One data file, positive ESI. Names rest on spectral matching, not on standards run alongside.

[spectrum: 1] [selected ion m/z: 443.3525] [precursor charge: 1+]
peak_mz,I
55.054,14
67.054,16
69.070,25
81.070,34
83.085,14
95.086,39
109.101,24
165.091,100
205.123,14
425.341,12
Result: The ion is C29H47O3+. Class: Prenol lipids. Observed at 9.1 min.
Fragment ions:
55.054: C4H7+
67.054: C5H7+
69.070: C5H9+
81.070: C6H9+
83.085: C6H11+
95.086: C7H11+
109.101: C8H13+
165.091: C10H13O2+
205.123: C13H17O2+
425.341: C29H45O2+ loss of H2O

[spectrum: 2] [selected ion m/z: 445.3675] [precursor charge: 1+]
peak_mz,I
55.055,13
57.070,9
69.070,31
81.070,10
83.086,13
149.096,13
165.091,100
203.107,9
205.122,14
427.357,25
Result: The ion is C29H49O3+. Class: Prenol lipids. Observed at 9.1 min.
Fragment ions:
55.055: C4H7+
57.070: C4H9+
69.070: C5H9+
81.070: C6H9+
83.086: C6H11+
149.096: C10H13O+
165.091: C10H13O2+
203.107: C13H15O2+
205.122: C13H17O2+
427.357: C29H47O2+ loss of H2O

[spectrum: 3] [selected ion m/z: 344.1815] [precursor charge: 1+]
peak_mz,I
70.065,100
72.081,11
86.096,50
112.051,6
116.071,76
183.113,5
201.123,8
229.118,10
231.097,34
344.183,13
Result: Likely formula C15H25N3O6 ([M+H]+, ion C15H26N3O6+). Class: Polypeptides. Observed at 3.1 min.
Structure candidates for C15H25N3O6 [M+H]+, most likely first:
0.49 Ile-Asp-Pro, CCC(C)C(N)C(=O)NC(CC(=O)O)C(=O)N1CCCC1C(=O)O
0.11 Leu-Asp-Pro, CC(C)CC(N)C(=O)NC(CC(=O)O)C(=O)N1CCCC1C(=O)O
0.40 not listed
Fragment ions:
70.065: C4H8N+
72.081: C4H10N+
86.096: C5H12N+
112.051: C4H6N3O+
116.071: C5H10NO2+
183.113: C9H15N2O2+ loss of C6H11NO4
201.123: C9H17N2O3+ loss of C6H9NO3
229.118: C10H17N2O4+ loss of C5H9NO2
231.097: C9H15N2O5+ loss of C6H11NO
344.183: C15H26N3O6+ precursor

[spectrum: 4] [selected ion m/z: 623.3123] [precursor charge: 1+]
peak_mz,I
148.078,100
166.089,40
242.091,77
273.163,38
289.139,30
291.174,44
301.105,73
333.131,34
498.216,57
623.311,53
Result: Best formula C28H43FN8O5S as [M+H]+; not identified further. Observed at 5.5 min.
Fragment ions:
166.089: C6H16NO2S+
498.216: C25H32N5O4S+ loss of C3H12FN3O
623.311: C28H44FN8O5S+ precursor

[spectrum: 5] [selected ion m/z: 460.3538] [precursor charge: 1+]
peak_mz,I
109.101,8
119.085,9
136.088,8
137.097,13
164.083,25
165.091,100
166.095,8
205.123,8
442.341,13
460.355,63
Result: C27H46N3O3+ fits the precursor and fragments; [M+H]+ of C27H45N3O3. Structure not assigned. Observed at 9.1 min.
Fragment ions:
109.101: C8H13+
119.085: C9H11+
137.097: C9H13O+
164.083: C10H12O2+•
165.091: C10H13O2+
205.123: C13H17O2+
442.341: C27H44N3O2+ loss of H2O
460.355: C27H46N3O3+ precursor

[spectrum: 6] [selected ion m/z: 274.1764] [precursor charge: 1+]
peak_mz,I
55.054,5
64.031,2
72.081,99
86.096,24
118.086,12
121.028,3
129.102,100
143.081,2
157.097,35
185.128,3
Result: Likely formula C12H23N3O4 ([M+H]+, ion C12H24N3O4+). Observed at 3.1 min.
Structure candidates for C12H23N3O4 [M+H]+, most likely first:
0.45 Gly-Val-Val, CC(C)C(NC(=O)C(NC(=O)CN)C(C)C)C(=O)O
0.05 Val-Gly-Val, CC(C)C(N)C(=O)NCC(=O)NC(C(=O)O)C(C)C
0.50 not listed
Fragment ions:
55.054: C4H7+
72.081: C4H10N+
86.096: C5H12N+ loss of C7H12N2O4
118.086: C5H12NO2+ loss of C7H12N2O2
129.102: C6H13N2O+ loss of C6H11NO3
157.097: C7H13N2O2+ loss of C5H11NO2

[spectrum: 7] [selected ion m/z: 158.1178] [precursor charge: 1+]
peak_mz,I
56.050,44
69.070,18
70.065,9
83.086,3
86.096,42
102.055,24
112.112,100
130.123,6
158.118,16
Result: Likely formula C8H15NO2 ([M+H]+, ion C8H16NO2+). Class: Carboxylic acids and derivatives. Observed at 9.1 min.
Structure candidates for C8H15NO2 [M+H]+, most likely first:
0.13 2-(ethenylamino)-4-methylpentanoic acid, C=CNC(CC(C)C)C(=O)O
0.04 2-methyl-4-(2-methylpropyl)-1,3-oxazolidin-5-one, CC(C)CC1NC(C)OC1=O
0.83 not listed
Fragment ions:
56.050: C3H6N+ loss of C5H10O2
69.070: C5H9+ loss of C3H7NO2
70.065: C4H8N+ loss of C4H8O2
86.096: C5H12N+ loss of C3H4O2
102.055: C4H8NO2+ loss of C4H8
112.112: C7H14N+ loss of CH2O2
130.123: C7H16NO+ loss of CO
158.118: C8H16NO2+ precursor

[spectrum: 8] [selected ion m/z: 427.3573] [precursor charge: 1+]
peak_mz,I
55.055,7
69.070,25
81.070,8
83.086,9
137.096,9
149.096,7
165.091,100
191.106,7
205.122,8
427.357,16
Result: The ion is C29H47O2+. Class: Prenol lipids. Co-elutes with scan 2, which gives this ion as a fragment: possibly formed in the source. Observed at 9.2 min.
Fragment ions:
55.055: C4H7+
69.070: C5H9+
81.070: C6H9+
83.086: C6H11+
137.096: C9H13O+
149.096: C10H13O+
165.091: C10H13O2+
191.106: C12H15O2+
205.122: C13H17O2+
427.357: C29H47O2+ precursor

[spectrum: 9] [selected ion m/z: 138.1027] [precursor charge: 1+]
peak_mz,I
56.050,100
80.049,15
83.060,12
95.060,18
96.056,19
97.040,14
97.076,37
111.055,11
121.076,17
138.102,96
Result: The ion is C7H12N3+. Observed at 9.1 min.
Fragment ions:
56.050: C3H6N+ loss of C4H6N2
80.049: C5H6N+ loss of C2H6N2
83.060: C4H7N2+ loss of C3H5N
95.060: C5H7N2+ loss of C2H5N
96.056: C4H6N3+ loss of C3H6
97.076: C5H9N2+ loss of C2H3N
121.076: C7H9N2+ loss of NH3
138.102: C7H12N3+ precursor

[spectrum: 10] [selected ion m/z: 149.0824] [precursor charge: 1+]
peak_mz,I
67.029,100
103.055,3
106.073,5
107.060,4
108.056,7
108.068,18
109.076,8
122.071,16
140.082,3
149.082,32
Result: The ion is C7H9N4+. Observed at 9.1 min.
Fragment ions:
67.029: C3H3N2+ loss of C4H6N2
108.056: C5H6N3+ loss of C2H3N
108.068: C6H8N2+•
109.076: C6H9N2+ loss of CN2
122.071: C6H8N3+ loss of HCN
149.082: C7H9N4+ precursor

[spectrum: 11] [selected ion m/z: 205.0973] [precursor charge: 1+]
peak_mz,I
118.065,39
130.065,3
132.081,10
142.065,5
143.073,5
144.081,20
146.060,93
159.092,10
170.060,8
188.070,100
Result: C11H12N2O2, seen as [M+H]+. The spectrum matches Tryptophan, NC(Cc1c[nH]c2ccccc12)C(=O)O (MSI level 2). Belongs to Organoheterocyclic compounds > Indoles and derivatives. Observed at 3.1 min.
Fragment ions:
118.065: C8H8N+ loss of C3H5NO2
130.065: C9H8N+ indolylmethyl (quinolinium)
132.081: C9H10N+ loss of C2H3NO2
142.065: C10H8N+ loss of CH5NO2
144.081: C10H10N+ loss of CH3NO2
146.060: C9H8NO+ loss of C2H5NO
159.092: C10H11N2+ tryptophan immonium
170.060: C11H8NO+ loss of H2O + NH3
188.070: C11H10NO2+ loss of NH3

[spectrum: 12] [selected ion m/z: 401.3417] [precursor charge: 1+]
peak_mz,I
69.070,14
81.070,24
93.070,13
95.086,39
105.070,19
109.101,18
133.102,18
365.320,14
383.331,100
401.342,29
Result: The ion is C27H45O2+. Class: Steroids and steroid derivatives. Observed at 9.0 min.
Fragment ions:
69.070: C5H9+
81.070: C6H9+
93.070: C7H9+
95.086: C7H11+
105.070: C8H9+
109.101: C8H13+
133.102: C10H13+
365.320: C27H41+ loss of 2 H2O
383.331: C27H43O+ loss of H2O
401.342: C27H45O2+ precursor

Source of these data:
Species: Mus musculus
Mass spectrometer: Q Exactive
Project: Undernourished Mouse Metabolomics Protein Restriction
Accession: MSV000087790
